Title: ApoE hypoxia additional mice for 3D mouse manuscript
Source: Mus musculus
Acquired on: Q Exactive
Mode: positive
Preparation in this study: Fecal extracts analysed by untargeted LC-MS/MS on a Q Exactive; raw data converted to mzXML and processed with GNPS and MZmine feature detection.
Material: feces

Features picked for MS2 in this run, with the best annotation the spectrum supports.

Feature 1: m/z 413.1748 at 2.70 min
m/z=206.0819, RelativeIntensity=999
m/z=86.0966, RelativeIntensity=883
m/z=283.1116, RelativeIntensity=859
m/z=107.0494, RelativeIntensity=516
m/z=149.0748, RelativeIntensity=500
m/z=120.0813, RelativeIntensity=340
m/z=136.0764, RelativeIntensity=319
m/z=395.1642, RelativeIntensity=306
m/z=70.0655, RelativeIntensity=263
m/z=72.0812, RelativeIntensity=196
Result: Likely formula C19H28N2O6S ([M+H]+, ion C19H29N2O6S+). (p = 0.98).
Peaks: m/z 395.1642 C19H27N2O5S+ loss of H2O; m/z 283.1116 C13H19N2O3S+; m/z 206.0819 C11H12NO3+; m/z 149.0748 C5H13N2OS+; m/z 136.0764 C8H10NO+; m/z 120.0813 C8H10N+; m/z 107.0494 C7H7O+; m/z 86.0966 C5H12N+; m/z 72.0812 C4H10N+; m/z 70.0655 C4H8N+
Ranked candidates for C19H28N2O6S [M+H]+: CC(C)(CO)C(O)C(=O)NCCC(=O)NCCSC(=O)Cc1ccc(O)cc1 (in silico) (17%); not listed (83%)

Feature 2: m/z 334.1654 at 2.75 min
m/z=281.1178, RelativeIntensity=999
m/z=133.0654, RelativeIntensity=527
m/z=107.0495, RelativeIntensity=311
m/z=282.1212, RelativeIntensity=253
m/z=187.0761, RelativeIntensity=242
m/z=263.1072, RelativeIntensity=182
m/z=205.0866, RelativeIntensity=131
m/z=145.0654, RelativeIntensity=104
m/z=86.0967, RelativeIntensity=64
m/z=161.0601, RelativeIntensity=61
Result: Likely formula C18H20O5 ([M+NH4]+, ion C18H24NO5+). (p = 0.98).
Peaks: m/z 281.1178 C18H17O3+ loss of 2 H2O + NH3; m/z 263.1072 C18H15O2+ loss of H9NO3; m/z 205.0866 C12H13O3+; m/z 187.0761 C12H11O2+; m/z 161.0601 C10H9O2+; m/z 145.0654 C10H9O+; m/z 133.0654 C9H9O+; m/z 107.0495 C7H7O+

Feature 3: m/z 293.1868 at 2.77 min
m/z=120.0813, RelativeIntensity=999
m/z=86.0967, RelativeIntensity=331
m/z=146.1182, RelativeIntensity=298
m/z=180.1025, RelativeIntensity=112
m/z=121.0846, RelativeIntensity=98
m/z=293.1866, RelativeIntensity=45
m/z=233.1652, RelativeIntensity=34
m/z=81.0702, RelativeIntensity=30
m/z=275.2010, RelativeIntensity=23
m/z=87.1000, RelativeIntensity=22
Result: Likely formula C16H24N2O3 ([M+H]+, ion C16H25N2O3+). Class: Carboxylic acids and derivatives. (p = 0.97).
Peaks: m/z 293.1866 precursor; m/z 180.1025 C10H14NO2+; m/z 146.1182 C7H16NO2+; m/z 120.0813 C8H10N+; m/z 86.0967 C5H12N+
Ranked candidates for C16H24N2O3 [M+H]+: COC(=O)C(CC(C)C)NC(=O)C(N)Cc1ccccc1 (46%); COC(=O)C(Cc1ccccc1)NC(=O)C(N)CC(C)C (7%); CCC(C)C(NC(=O)C(N)Cc1ccccc1)C(=O)OC (in silico) (3%); not listed (44%)

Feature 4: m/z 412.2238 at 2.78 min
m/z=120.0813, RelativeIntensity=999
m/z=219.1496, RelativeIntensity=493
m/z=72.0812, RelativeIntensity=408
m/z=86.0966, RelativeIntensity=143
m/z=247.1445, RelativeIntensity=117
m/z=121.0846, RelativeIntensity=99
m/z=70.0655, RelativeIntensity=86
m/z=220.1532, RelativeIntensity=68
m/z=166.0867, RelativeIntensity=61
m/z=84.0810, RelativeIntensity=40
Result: Likely formula C23H29N3O4 ([M+H]+, ion C23H30N3O4+). (p = 0.97).
Peaks: m/z 247.1445 C14H19N2O2+; m/z 219.1496 C13H19N2O+; m/z 166.0867 C9H12NO2+; m/z 120.0813 C8H10N+; m/z 86.0966 C5H12N+; m/z 72.0812 C4H10N+; m/z 70.0655 C4H8N+
Ranked candidates for C23H29N3O4 [M+H]+: Val-Phe-Phe, CC(C)C(N)C(=O)NC(Cc1ccccc1)C(=O)NC(Cc1ccccc1)C(=O)O (8%); Phe-Val-Phe, CC(C)C(NC(=O)C(N)Cc1ccccc1)C(=O)NC(Cc1ccccc1)C(=O)O (4%); not listed (88%)

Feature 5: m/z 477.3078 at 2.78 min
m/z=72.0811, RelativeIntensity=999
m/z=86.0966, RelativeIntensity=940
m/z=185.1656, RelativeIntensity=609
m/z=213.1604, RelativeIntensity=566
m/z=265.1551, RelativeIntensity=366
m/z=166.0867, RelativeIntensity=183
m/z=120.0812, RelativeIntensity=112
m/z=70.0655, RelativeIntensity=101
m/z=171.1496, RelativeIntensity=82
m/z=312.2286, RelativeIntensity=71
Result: Likely formula C25H40N4O5 ([M+H]+, ion C25H41N4O5+). Class: Polypeptides. (p = 0.99).
Peaks: m/z 312.2286 C16H30N3O3+; m/z 265.1551 C14H21N2O3+; m/z 213.1604 C11H21N2O2+; m/z 185.1656 C10H21N2O+; m/z 171.1496 C9H19N2O+; m/z 166.0867 C9H12NO2+; m/z 120.0812 C8H10N+; m/z 86.0966 C5H12N+; m/z 72.0811 C4H10N+; m/z 70.0655 C4H8N+
Ranked candidates for C25H40N4O5 [M+H]+: CCC(C)C(N)C(=O)NC(C(=O)NC(C(=O)NC(Cc1ccccc1)C(=O)O)C(C)C)C(C)C (in silico) (19%); CC(C)CC(N)C(=O)NC(C(=O)NC(C(=O)NC(Cc1ccccc1)C(=O)O)C(C)C)C(C)C (in silico) (3%); not listed (78%)

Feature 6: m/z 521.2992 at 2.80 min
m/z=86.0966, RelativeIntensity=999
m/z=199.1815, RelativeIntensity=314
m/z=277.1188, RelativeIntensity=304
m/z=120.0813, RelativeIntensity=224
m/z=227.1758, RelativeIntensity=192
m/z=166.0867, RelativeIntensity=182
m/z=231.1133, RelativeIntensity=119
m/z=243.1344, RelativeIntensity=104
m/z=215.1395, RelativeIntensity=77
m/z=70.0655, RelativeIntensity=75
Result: Likely formula C26H40N4O7 ([M+H]+, ion C26H41N4O7+). (p = 1.00).
Peaks: m/z 277.1188 C14H17N2O4+; m/z 243.1344 C11H19N2O4+; m/z 231.1133 C13H15N2O2+; m/z 227.1758 C12H23N2O2+; m/z 215.1395 C10H19N2O3+; m/z 199.1815 C11H23N2O+; m/z 166.0867 C9H12NO2+; m/z 120.0813 C8H10N+; m/z 86.0966 C5H12N+; m/z 70.0655 C4H8N+
Ranked candidates for C26H40N4O7 [M+H]+: CCC(C)C(N)C(=O)NC(C(=O)NC(CCC(=O)O)C(=O)NC(Cc1ccccc1)C(=O)O)C(C)CC (in silico) (11%); CCC(C)C(N)C(=O)NC(CC(C)C)C(=O)NC(CCC(=O)O)C(=O)NC(Cc1ccccc1)C(=O)O (in silico) (4%); CCC(C)C(NC(=O)C(N)CC(C)C)C(=O)NC(CCC(=O)O)C(=O)NC(Cc1ccccc1)C(=O)O (in silico) (4%); not listed (81%)

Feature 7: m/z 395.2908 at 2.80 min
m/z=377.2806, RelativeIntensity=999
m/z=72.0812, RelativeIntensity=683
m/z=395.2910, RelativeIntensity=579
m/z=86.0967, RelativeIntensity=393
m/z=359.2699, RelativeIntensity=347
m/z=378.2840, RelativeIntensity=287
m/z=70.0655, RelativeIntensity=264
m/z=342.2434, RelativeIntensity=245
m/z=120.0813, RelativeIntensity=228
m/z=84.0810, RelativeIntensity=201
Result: Likely formula C22H38N2O4 ([M+H]+, ion C22H39N2O4+). (p = 0.89).
Peaks: m/z 395.2910 precursor; m/z 377.2806 C22H37N2O3+ loss of H2O; m/z 359.2699 C22H35N2O2+ loss of 2 H2O; m/z 342.2434 C22H32NO2+ loss of 2 H2O + NH3; m/z 120.0813 C8H10N+; m/z 86.0967 C5H12N+; m/z 84.0810 C5H10N+; m/z 72.0812 C4H10N+; m/z 70.0655 C4H8N+

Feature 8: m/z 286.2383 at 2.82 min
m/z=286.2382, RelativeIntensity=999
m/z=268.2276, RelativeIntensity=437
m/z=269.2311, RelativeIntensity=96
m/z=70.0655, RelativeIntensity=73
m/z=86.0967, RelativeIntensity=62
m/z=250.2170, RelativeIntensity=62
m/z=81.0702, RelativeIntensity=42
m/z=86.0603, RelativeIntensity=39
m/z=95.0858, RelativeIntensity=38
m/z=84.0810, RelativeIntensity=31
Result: Likely formula C16H31NO3 ([M+H]+, ion C16H32NO3+). (p = 0.83).
Peaks: m/z 286.2382 precursor; m/z 268.2276 C16H30NO2+ loss of H2O; m/z 250.2170 C16H28NO+ loss of 2 H2O; m/z 95.0858 C7H11+; m/z 86.0967 C5H12N+; m/z 86.0603 C4H8NO+; m/z 84.0810 C5H10N+; m/z 81.0702 C6H9+; m/z 70.0655 C4H8N+
Ranked candidates for C16H31NO3 [M+H]+: CC1NC(CCCCCCCCCC(=O)O)CCC1O (in silico) (13%); not listed (87%)

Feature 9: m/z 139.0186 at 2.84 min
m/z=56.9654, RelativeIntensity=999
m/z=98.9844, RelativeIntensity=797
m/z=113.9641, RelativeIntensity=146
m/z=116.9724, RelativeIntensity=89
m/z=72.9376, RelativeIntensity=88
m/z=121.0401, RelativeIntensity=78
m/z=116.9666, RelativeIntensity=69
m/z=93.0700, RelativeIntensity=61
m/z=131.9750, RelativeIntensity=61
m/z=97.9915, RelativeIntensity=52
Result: Not annotated.

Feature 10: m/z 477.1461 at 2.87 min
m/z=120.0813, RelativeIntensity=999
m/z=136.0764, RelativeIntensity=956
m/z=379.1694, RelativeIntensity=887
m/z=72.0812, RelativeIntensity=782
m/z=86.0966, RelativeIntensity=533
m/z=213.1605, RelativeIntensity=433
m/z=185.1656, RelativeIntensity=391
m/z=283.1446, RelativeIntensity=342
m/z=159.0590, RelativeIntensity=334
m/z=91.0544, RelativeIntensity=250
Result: Likely formula C19H29N2O8PS ([M+H]+, ion C19H30N2O8PS+). Class: Carboxylic acids and derivatives. (p = 0.95).
Peaks: m/z 379.1694 C19H27N2O4S+ loss of H3PO4; m/z 283.1446 C17H19N2O2+; m/z 213.1605 C11H21N2O2+; m/z 185.1656 C10H21N2O+; m/z 159.0590 C6H11N2OS+; m/z 136.0764 C8H10NO+; m/z 120.0813 C8H10N+; m/z 91.0544 C7H7+; m/z 86.0966 C5H12N+; m/z 72.0812 C4H10N+
Ranked candidates for C19H29N2O8PS [M+H]+: CC(C)(COP(=O)(O)O)C(O)C(=O)NCCC(=O)NCCSC(=O)Cc1ccccc1 (in silico) (22%); not listed (78%)

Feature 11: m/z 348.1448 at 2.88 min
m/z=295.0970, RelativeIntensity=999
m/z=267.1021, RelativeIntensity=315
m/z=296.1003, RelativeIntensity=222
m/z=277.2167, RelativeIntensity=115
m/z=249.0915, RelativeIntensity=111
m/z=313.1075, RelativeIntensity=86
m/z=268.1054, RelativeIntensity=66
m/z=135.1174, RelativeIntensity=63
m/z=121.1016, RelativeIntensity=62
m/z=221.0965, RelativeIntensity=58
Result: Likely formula C18H18O6 ([M+NH4]+, ion C18H22NO6+). (p = 0.98).
Peaks: m/z 313.1075 C18H17O5+ loss of H2O + NH3; m/z 295.0970 C18H15O4+ loss of 2 H2O + NH3; m/z 267.1021 C17H15O3+ loss of CH7NO3; m/z 249.0915 C17H13O2+ loss of CH9NO4; m/z 221.0965 C16H13O+; m/z 135.1174 C10H15+; m/z 121.1016 C9H13+
Ranked candidates for C18H18O6 [M+NH4]+: O=C(O)CCc1ccc(O)c(-c2cc(CCC(=O)O)ccc2O)c1 (21%); 2,2-bis(3-hydroxyphenyl)hexanedioic acid, O=C(O)CCCC(C(=O)O)(c1cccc(O)c1)c1cccc(O)c1 (5%); not listed (74%)

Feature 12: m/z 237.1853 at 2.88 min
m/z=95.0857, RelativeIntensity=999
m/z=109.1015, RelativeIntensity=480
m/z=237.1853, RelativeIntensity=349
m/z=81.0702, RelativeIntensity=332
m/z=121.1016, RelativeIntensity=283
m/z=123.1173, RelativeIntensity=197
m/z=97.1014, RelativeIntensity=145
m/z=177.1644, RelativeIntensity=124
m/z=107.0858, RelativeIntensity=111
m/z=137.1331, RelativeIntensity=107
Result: Likely formula C15H24O2 ([M+H]+, ion C15H25O2+). (p = 0.87).
Peaks: m/z 237.1853 precursor; m/z 177.1644 C13H21+ loss of C2H4O2; m/z 137.1331 C10H17+; m/z 123.1173 C9H15+; m/z 121.1016 C9H13+; m/z 109.1015 C8H13+; m/z 107.0858 C8H11+; m/z 97.1014 C7H13+; m/z 95.0857 C7H11+; m/z 81.0702 C6H9+

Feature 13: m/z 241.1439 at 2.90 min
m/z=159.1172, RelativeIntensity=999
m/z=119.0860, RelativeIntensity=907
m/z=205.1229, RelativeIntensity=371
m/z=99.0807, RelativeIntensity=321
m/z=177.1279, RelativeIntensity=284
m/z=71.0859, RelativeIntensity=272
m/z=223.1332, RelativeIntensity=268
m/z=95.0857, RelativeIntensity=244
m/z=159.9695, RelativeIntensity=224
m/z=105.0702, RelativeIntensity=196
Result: Best formula C13H20O4 as [M+H]+; not identified further.
Peaks: m/z 223.1332 C13H19O3+ loss of H2O; m/z 205.1229 C13H17O2+ loss of 2 H2O; m/z 177.1279 C12H17O+ loss of CH2O2 + H2O; m/z 159.1172 C12H15+ loss of CH6O4; m/z 119.0860 C9H11+; m/z 105.0702 C8H9+; m/z 99.0807 C6H11O+; m/z 95.0857 C7H11+; m/z 71.0859 C5H11+

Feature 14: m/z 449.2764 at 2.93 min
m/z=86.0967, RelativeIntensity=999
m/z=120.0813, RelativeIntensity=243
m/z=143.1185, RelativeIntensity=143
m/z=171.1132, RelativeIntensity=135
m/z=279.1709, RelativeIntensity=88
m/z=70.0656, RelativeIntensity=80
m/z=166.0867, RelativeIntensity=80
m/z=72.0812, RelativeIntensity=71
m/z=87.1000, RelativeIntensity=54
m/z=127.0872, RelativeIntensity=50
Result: Likely formula C23H36N4O5 ([M+H]+, ion C23H37N4O5+). Class: Polypeptides. (p = 0.98).
Peaks: m/z 279.1709 C15H23N2O3+; m/z 171.1132 C8H15N2O2+; m/z 166.0867 C9H12NO2+; m/z 143.1185 C7H15N2O+; m/z 127.0872 C6H11N2O+; m/z 120.0813 C8H10N+; m/z 86.0967 C5H12N+; m/z 72.0812 C4H10N+; m/z 70.0656 C4H8N+

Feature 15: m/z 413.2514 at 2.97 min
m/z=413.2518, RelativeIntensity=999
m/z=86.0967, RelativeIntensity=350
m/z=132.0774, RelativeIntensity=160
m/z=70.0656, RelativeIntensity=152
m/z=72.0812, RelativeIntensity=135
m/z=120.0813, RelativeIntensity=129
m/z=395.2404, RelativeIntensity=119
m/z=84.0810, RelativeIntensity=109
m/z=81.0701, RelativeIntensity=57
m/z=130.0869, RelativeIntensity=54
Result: C18H33N6O5+ fits the precursor and fragments; [M+H]+ of C18H32N6O5. Structure not assigned.
Peaks: m/z 413.2518 precursor; m/z 395.2404 C18H31N6O4+ loss of H2O; m/z 132.0774 C4H10N3O2+; m/z 130.0869 C6H12NO2+; m/z 120.0813 C8H10N+; m/z 86.0967 C5H12N+; m/z 84.0810 C5H10N+; m/z 81.0701 C6H9+; m/z 72.0812 C4H10N+; m/z 70.0656 C4H8N+

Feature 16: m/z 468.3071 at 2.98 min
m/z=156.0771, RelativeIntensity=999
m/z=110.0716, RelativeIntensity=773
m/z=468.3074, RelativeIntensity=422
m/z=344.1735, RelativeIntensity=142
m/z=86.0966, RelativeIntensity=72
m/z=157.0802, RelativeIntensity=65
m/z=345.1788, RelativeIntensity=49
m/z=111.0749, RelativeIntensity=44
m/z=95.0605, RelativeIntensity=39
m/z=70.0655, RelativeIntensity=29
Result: Likely formula C24H41N3O6 ([M+H]+, ion C24H42N3O6+). Class: Carboxylic acids and derivatives. (p = 0.94).
Peaks: m/z 468.3074 precursor; m/z 156.0771 C6H10N3O2+; m/z 110.0716 C5H8N3+; m/z 86.0966 C5H12N+

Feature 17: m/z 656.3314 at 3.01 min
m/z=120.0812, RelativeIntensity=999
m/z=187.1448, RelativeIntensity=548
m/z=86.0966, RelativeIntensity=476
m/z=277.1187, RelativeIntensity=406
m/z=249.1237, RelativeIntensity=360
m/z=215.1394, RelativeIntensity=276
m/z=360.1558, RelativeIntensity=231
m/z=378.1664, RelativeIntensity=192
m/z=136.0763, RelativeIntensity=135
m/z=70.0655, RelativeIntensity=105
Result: Likely formula C33H45N5O9 ([M+H]+, ion C33H46N5O9+). Class: Carboxylic acids and derivatives. (p = 1.00).
Peaks: m/z 378.1664 C18H24N3O6+; m/z 360.1558 C18H22N3O5+; m/z 277.1187 C14H17N2O4+; m/z 249.1237 C13H17N2O3+; m/z 215.1394 C10H19N2O3+; m/z 187.1448 C9H19N2O2+; m/z 136.0763 C8H10NO+; m/z 120.0812 C8H10N+; m/z 86.0966 C5H12N+; m/z 70.0655 C4H8N+
Ranked candidates for C33H45N5O9 [M+H]+: CCC(C)C(NC(=O)C(NC(=O)C(CCC(=O)O)NC(=O)C(N)Cc1ccccc1)C(C)O)C(=O)NC(Cc1ccccc1)C(=O)O (in silico) (7%); CC(C)CC(NC(=O)C(NC(=O)C(CCC(=O)O)NC(=O)C(N)Cc1ccccc1)C(C)O)C(=O)NC(Cc1ccccc1)C(=O)O (in silico) (6%); not listed (87%)

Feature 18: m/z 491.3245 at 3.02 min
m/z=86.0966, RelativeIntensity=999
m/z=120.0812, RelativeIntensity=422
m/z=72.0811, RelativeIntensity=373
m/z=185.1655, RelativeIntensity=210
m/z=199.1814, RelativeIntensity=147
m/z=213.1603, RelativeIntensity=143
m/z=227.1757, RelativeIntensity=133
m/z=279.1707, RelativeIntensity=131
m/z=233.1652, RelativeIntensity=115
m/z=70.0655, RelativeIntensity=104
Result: Likely formula C26H42N4O5 ([M+H]+, ion C26H43N4O5+). Class: Polypeptides. (p = 0.97).
Peaks: m/z 279.1707 C15H23N2O3+; m/z 233.1652 C14H21N2O+; m/z 227.1757 C12H23N2O2+; m/z 213.1603 C11H21N2O2+; m/z 199.1814 C11H23N2O+; m/z 185.1655 C10H21N2O+; m/z 120.0812 C8H10N+; m/z 86.0966 C5H12N+; m/z 72.0811 C4H10N+; m/z 70.0655 C4H8N+

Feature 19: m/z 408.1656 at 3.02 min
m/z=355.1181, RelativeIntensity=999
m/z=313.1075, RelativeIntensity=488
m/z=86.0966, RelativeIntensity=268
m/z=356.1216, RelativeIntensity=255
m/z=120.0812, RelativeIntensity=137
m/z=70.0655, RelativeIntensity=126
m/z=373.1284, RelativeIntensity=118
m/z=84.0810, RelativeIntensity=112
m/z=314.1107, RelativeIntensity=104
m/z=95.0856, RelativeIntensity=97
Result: The ion is C20H26NO8+. (p = 0.92).
Peaks: m/z 373.1284 C20H21O7+ loss of H2O + NH3; m/z 355.1181 C20H19O6+ loss of 2 H2O + NH3; m/z 313.1075 C18H17O5+ loss of C2H9NO3; m/z 95.0856 C7H11+

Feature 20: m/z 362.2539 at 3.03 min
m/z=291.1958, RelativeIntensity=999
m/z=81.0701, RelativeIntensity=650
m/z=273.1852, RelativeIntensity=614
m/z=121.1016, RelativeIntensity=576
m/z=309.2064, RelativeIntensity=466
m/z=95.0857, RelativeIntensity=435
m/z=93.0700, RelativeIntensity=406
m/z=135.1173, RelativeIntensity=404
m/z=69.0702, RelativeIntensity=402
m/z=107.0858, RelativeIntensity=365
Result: Likely formula C18H32O6 ([M+NH4]+, ion C18H36NO6+). (p = 0.96).
Peaks: m/z 309.2064 C18H29O4+ loss of 2 H2O + NH3; m/z 291.1958 C18H27O3+ loss of H9NO3; m/z 273.1852 C18H25O2+ loss of H11NO4; m/z 135.1173 C10H15+; m/z 121.1016 C9H13+; m/z 107.0858 C8H11+; m/z 95.0857 C7H11+; m/z 93.0700 C7H9+; m/z 81.0701 C6H9+; m/z 69.0702 C5H9+
Ranked candidates for C18H32O6 [M+NH4]+: delta14-10-PhytoF, CCC(O)C=CC1OC(C(O)CCCCCCCC(=O)O)CC1O (11%); delta14-9-PhytoF, CCC(O)C=CC(O)C1CC(O)C(CCCCCCCC(=O)O)O1 (7%); FA 18:2+4O, CCC(O)C1CC(O)C(C=CC(O)CCCCCCCC(=O)O)O1 (4%); 9-hydroxy-10-oxooctadecanedioic acid, O=C(O)CCCCCCCC(=O)C(O)CCCCCCCC(=O)O (3%); not listed (75%)

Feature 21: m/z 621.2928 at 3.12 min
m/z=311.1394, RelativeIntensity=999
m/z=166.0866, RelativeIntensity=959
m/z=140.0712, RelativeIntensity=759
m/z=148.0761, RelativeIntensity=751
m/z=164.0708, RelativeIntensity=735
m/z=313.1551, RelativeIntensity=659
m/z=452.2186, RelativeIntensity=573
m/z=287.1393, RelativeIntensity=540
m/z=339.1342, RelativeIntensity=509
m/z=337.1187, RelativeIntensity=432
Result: Likely formula C33H40N4O8 ([M+H]+, ion C33H41N4O8+). Class: Tetrapyrroles and derivatives. (p = 0.98).
Peaks: m/z 452.2186 C25H30N3O5+; m/z 339.1342 C19H19N2O4+; m/z 337.1187 C19H17N2O4+; m/z 313.1551 C18H21N2O3+; m/z 311.1394 C18H19N2O3+; m/z 287.1393 C16H19N2O3+; m/z 166.0866 C9H12NO2+; m/z 164.0708 C9H10NO2+; m/z 148.0761 C9H10NO+; m/z 140.0712 C7H10NO2+

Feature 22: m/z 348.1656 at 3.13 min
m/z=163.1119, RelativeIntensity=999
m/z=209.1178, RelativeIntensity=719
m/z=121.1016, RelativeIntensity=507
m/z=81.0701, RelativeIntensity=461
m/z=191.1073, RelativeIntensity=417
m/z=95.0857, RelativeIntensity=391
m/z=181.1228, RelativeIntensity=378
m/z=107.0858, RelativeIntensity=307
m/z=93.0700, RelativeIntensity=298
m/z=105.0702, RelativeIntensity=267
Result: Likely formula C15H22O8 ([M+NH4]+, ion C15H26NO8+). (p = 0.93).
Peaks: m/z 209.1178 C12H17O3+; m/z 191.1073 C12H15O2+; m/z 181.1228 C11H17O2+; m/z 163.1119 C11H15O+; m/z 121.1016 C9H13+; m/z 107.0858 C8H11+; m/z 105.0702 C8H9+; m/z 95.0857 C7H11+; m/z 93.0700 C7H9+; m/z 81.0701 C6H9+

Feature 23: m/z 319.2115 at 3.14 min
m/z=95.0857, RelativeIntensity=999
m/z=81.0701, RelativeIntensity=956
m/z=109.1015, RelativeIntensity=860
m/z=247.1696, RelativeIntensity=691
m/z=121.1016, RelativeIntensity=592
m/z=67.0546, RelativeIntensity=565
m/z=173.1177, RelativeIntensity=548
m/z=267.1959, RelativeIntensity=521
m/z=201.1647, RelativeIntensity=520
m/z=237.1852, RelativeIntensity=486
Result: Likely formula C16H30O6 ([M+H]+, ion C16H31O6+). Class: Fatty Acyls. (p = 0.98).
Peaks: m/z 247.1696 C16H23O2+ loss of H8O4; m/z 237.1852 C15H25O2+ loss of CH6O4; m/z 201.1647 C15H21+; m/z 173.1177 C9H17O3+; m/z 121.1016 C9H13+; m/z 109.1015 C8H13+; m/z 95.0857 C7H11+; m/z 81.0701 C6H9+; m/z 67.0546 C5H7+
Ranked candidates for C16H30O6 [M+H]+: 7,8-dihydroxyhexadecanedioic acid, O=C(O)CCCCCCCC(O)C(O)CCCCCC(=O)O (23%); not listed (77%)

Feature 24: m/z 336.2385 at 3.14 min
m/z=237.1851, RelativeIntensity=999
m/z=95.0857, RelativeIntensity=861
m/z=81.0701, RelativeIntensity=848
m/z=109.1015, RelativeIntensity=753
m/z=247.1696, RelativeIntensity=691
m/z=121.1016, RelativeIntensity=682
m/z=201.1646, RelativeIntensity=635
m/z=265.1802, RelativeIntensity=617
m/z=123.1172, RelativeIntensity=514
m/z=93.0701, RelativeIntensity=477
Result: Likely formula C16H30O6 ([M+NH4]+, ion C16H34NO6+). Class: Fatty Acyls. (p = 0.92).
Peaks: m/z 265.1802 C16H25O3+ loss of H9NO3; m/z 247.1696 C16H23O2+ loss of H11NO4; m/z 237.1851 C15H25O2+ loss of CH9NO4; m/z 201.1646 C15H21+; m/z 123.1172 C9H15+; m/z 121.1016 C9H13+; m/z 109.1015 C8H13+; m/z 95.0857 C7H11+; m/z 93.0701 C7H9+; m/z 81.0701 C6H9+
Ranked candidates for C16H30O6 [M+NH4]+: 7,8-dihydroxyhexadecanedioic acid, O=C(O)CCCCCCCC(O)C(O)CCCCCC(=O)O (14%); not listed (86%)

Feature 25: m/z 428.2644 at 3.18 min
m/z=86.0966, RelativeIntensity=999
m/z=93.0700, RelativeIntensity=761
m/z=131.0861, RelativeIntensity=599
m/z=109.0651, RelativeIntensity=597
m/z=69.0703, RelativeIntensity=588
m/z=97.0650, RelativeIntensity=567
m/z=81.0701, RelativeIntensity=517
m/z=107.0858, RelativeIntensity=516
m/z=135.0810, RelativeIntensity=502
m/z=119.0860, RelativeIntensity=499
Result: The ion is C22H38NO7+. (p = 1.00).
Peaks: m/z 135.0810 C9H11O+; m/z 131.0861 C10H11+; m/z 119.0860 C9H11+; m/z 109.0651 C7H9O+; m/z 107.0858 C8H11+; m/z 97.0650 C6H9O+; m/z 93.0700 C7H9+; m/z 81.0701 C6H9+; m/z 69.0703 C5H9+

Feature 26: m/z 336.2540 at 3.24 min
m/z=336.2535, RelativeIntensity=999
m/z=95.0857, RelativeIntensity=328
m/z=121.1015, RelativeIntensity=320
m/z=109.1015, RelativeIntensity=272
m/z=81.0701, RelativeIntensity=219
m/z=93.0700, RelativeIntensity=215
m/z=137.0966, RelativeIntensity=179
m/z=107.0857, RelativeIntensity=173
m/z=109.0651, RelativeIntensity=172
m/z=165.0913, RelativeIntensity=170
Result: The ion is C20H34NO3+. (p = 1.00).
Peaks: m/z 336.2535 precursor; m/z 165.0913 C10H13O2+; m/z 137.0966 C9H13O+; m/z 121.1015 C9H13+; m/z 109.1015 C8H13+; m/z 109.0651 C7H9O+; m/z 107.0857 C8H11+; m/z 95.0857 C7H11+; m/z 93.0700 C7H9+; m/z 81.0701 C6H9+

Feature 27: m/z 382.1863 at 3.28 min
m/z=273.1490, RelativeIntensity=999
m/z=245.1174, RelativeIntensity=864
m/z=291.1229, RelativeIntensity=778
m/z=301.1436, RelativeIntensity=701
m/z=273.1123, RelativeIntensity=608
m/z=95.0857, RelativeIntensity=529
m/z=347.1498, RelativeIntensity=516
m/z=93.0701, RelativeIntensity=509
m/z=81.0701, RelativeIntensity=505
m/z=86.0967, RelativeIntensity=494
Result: The ion is C19H28NO7+. (p = 0.99).
Peaks: m/z 347.1498 C19H23O6+ loss of H2O + NH3; m/z 301.1436 C18H21O4+ loss of CH7NO3; m/z 291.1229 C16H19O5+ loss of C3H9NO2; m/z 273.1490 C17H21O3+; m/z 273.1123 C16H17O4+; m/z 245.1174 C15H17O3+; m/z 95.0857 C7H11+; m/z 93.0701 C7H9+; m/z 81.0701 C6H9+

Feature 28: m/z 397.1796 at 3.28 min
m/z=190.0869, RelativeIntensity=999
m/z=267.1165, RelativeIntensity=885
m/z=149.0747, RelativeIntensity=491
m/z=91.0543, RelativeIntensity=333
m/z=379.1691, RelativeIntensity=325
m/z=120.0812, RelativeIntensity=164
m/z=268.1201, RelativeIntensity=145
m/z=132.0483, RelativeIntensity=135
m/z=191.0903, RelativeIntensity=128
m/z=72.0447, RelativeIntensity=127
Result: Likely formula C19H28N2O5S ([M+H]+, ion C19H29N2O5S+). (p = 0.99).
Peaks: m/z 379.1691 C19H27N2O4S+ loss of H2O; m/z 267.1165 C13H19N2O2S+; m/z 190.0869 C11H12NO2+; m/z 149.0747 C5H13N2OS+; m/z 132.0483 C5H10NOS+; m/z 120.0812 C8H10N+; m/z 91.0543 C7H7+; m/z 72.0447 C3H6NO+
Ranked candidates for C19H28N2O5S [M+H]+: CC(C)(CO)C(O)C(=O)NCCC(=O)NCCSC(=O)Cc1ccccc1 (in silico) (21%); not listed (79%)

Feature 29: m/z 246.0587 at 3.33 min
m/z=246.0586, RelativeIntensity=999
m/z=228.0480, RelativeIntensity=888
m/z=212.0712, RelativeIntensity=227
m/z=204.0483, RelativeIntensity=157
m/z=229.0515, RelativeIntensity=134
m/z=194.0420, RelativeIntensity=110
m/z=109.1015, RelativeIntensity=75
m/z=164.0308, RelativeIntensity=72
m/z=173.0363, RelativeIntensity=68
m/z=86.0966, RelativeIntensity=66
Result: Likely formula C13H11NO2S ([M+H]+, ion C13H12NO2S+). (p = 0.93).
Peaks: m/z 246.0586 precursor; m/z 228.0480 C13H10NOS+ loss of H2O; m/z 212.0712 C13H10NO2+ loss of H2S; m/z 204.0483 C11H10NOS+ loss of C2H2O

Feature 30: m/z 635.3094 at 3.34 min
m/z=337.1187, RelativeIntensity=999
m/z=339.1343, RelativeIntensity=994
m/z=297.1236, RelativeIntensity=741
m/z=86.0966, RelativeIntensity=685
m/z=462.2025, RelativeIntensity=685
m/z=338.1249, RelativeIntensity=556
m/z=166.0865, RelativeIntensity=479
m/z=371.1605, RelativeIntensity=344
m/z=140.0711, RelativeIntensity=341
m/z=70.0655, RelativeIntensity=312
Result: Likely formula C34H42N4O8 ([M+H]+, ion C34H43N4O8+). Class: Tetrapyrroles and derivatives. (p = 0.91).
Peaks: m/z 462.2025 C26H28N3O5+; m/z 371.1605 C20H23N2O5+; m/z 339.1343 C19H19N2O4+; m/z 338.1249 C16H20NO7+; m/z 337.1187 C19H17N2O4+; m/z 297.1236 C17H17N2O3+; m/z 166.0865 C9H12NO2+; m/z 140.0711 C7H10NO2+; m/z 86.0966 C5H12N+; m/z 70.0655 C4H8N+
Ranked candidates for C34H42N4O8 [M+H]+: CCC1=C(C)C(Cc2[nH]c(C3c4[nH]c(CC5NC(=O)C(C)=C5CCO)c(C)c4C(=O)C3C(=O)OC)c(CCC(=O)O)c2C)NC1=O (in silico) (12%); not listed (88%)

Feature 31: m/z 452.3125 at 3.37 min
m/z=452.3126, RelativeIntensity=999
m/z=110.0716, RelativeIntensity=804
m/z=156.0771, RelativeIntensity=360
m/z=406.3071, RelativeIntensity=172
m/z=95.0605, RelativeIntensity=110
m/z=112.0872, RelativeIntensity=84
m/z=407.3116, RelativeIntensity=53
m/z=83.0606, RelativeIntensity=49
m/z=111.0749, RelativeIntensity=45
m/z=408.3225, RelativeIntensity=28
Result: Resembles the [M+H]+ spectrum of FA 18:2 amide of histidine (m/z 418.3064); the precursor differs by +H2O2. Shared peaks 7, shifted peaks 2. That gives C24H41N3O5 ([M+H]+). Likely change: two hydroxyls across a double bond. The scaffold is a hypothesis.
Peaks: m/z 452.3126 precursor; m/z 406.3071 C23H40N3O3+ loss of CH2O2; m/z 156.0771 C6H10N3O2+; m/z 112.0872 C5H10N3+; m/z 110.0716 C5H8N3+; m/z 95.0605 C5H7N2+; m/z 83.0606 C4H7N2+

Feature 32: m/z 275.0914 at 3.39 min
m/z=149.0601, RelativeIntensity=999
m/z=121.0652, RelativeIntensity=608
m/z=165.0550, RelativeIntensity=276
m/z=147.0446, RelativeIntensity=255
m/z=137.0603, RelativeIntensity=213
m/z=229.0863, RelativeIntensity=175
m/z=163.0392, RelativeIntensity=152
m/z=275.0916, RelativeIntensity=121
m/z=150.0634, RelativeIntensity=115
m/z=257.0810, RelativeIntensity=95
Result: Likely formula C15H14O5 ([M+H]+, ion C15H15O5+). (p = 0.93).
Peaks: m/z 275.0916 precursor; m/z 257.0810 C15H13O4+ loss of H2O; m/z 229.0863 C14H13O3+ loss of CH2O2; m/z 165.0550 C9H9O3+; m/z 163.0392 C9H7O3+; m/z 149.0601 C9H9O2+; m/z 147.0446 C9H7O2+; m/z 137.0603 C8H9O2+; m/z 121.0652 C8H9O+
Ranked candidates for C15H14O5 [M+H]+: 3'-Hydroxy-O-desmethylangolensin, CC(C(=O)c1ccc(O)c(O)c1O)c1ccc(O)cc1 (18%); 5'-Hydroxy-O-desmethylangolensin, CC(C(=O)c1cc(O)c(O)cc1O)c1ccc(O)cc1 (17%); 6'-Hydroxy-O-desmethylangolensin, CC(C(=O)c1c(O)cc(O)cc1O)c1ccc(O)cc1 (5%); 2,5-dihydroxy-4-[1-(4-hydroxyphenyl)ethyl]benzoic acid, CC(c1ccc(O)cc1)c1cc(O)c(C(=O)O)cc1O (4%); not listed (56%)

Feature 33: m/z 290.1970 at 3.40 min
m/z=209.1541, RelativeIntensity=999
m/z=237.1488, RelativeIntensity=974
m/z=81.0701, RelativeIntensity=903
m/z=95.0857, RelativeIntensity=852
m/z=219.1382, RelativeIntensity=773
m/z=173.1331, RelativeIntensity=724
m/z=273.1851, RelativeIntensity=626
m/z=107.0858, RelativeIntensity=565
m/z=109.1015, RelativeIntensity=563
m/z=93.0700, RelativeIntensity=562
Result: Likely formula C14H24O5 ([M+NH4]+, ion C14H28NO5+). (p = 0.97).
Peaks: m/z 237.1488 C14H21O3+ loss of 2 H2O + NH3; m/z 219.1382 C14H19O2+ loss of H9NO3; m/z 209.1541 C13H21O2+ loss of CH7NO3; m/z 173.1331 C13H17+; m/z 109.1015 C8H13+; m/z 107.0858 C8H11+; m/z 95.0857 C7H11+; m/z 93.0700 C7H9+; m/z 81.0701 C6H9+

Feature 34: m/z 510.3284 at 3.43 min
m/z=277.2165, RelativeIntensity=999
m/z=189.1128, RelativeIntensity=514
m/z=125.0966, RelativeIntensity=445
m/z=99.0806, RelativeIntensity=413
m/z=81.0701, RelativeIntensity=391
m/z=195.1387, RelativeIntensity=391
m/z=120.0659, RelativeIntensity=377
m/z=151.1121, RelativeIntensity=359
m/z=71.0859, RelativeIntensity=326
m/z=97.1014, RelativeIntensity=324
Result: The ion is C24H48NO10+. (p = 0.90).
Peaks: m/z 277.2165 C18H29O2+; m/z 195.1387 C12H19O2+; m/z 189.1128 C9H17O4+; m/z 151.1121 C10H15O+; m/z 125.0966 C8H13O+; m/z 99.0806 C6H11O+; m/z 97.1014 C7H13+; m/z 81.0701 C6H9+; m/z 71.0859 C5H11+

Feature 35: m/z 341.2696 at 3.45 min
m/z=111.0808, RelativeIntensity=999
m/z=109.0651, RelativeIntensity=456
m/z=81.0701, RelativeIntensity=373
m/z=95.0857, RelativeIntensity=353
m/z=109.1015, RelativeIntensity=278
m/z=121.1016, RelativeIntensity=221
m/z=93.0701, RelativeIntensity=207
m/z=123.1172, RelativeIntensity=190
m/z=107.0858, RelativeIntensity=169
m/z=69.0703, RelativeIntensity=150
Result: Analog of FA 18:2;O; mass difference +44.0262, +C2H4O. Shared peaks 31, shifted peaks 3. That gives C20H36O4 ([M+H]+). The formula is firmer than the structure.
Peaks: m/z 123.1172 C9H15+; m/z 121.1016 C9H13+; m/z 111.0808 C7H11O+; m/z 109.1015 C8H13+; m/z 107.0858 C8H11+; m/z 95.0857 C7H11+; m/z 93.0701 C7H9+; m/z 81.0701 C6H9+; m/z 69.0703 C5H9+

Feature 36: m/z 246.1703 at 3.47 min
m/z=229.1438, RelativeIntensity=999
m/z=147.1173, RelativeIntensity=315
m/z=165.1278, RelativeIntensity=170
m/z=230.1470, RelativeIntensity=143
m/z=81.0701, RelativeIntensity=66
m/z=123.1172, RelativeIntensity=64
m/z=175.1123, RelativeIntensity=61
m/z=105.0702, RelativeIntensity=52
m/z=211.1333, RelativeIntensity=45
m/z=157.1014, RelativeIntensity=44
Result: The ion is C12H24NO4+. Class: Fatty Acyls. (p = 1.00).
Peaks: m/z 229.1438 C12H21O4+ loss of NH3; m/z 211.1333 C12H19O3+ loss of H2O + NH3; m/z 175.1123 C12H15O+ loss of H9NO3; m/z 165.1278 C11H17O+ loss of CH7NO3; m/z 157.1014 C12H13+ loss of H11NO4; m/z 147.1173 C11H15+ loss of CH9NO4; m/z 123.1172 C9H15+; m/z 105.0702 C8H9+; m/z 81.0701 C6H9+

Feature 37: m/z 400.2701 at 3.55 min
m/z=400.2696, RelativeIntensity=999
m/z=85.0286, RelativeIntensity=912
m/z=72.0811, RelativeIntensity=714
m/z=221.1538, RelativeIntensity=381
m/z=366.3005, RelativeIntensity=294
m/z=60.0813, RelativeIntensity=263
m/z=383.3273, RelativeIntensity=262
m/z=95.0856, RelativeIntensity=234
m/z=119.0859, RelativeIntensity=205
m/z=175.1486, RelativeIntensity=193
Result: Level 3: CAR 14:2;O2 | C21H37NO6 | [M+H]+.
Peaks: m/z 400.2696 precursor; m/z 221.1538 C14H21O2+; m/z 175.1486 C13H19+; m/z 119.0859 C9H11+; m/z 95.0856 C7H11+; m/z 85.0286 C4H5O2+; m/z 72.0811 C4H10N+; m/z 60.0813 C3H10N+

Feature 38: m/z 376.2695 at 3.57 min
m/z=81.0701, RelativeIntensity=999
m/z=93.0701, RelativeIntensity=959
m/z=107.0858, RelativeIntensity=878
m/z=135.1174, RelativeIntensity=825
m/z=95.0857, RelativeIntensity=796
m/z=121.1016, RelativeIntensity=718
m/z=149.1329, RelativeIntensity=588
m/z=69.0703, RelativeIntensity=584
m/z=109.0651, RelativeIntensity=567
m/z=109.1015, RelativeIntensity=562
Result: Likely formula C19H34O6 ([M+NH4]+, ion C19H38NO6+). (p = 0.97).
Peaks: m/z 149.1329 C11H17+; m/z 135.1174 C10H15+; m/z 121.1016 C9H13+; m/z 109.1015 C8H13+; m/z 109.0651 C7H9O+; m/z 107.0858 C8H11+; m/z 95.0857 C7H11+; m/z 93.0701 C7H9+; m/z 81.0701 C6H9+; m/z 69.0703 C5H9+
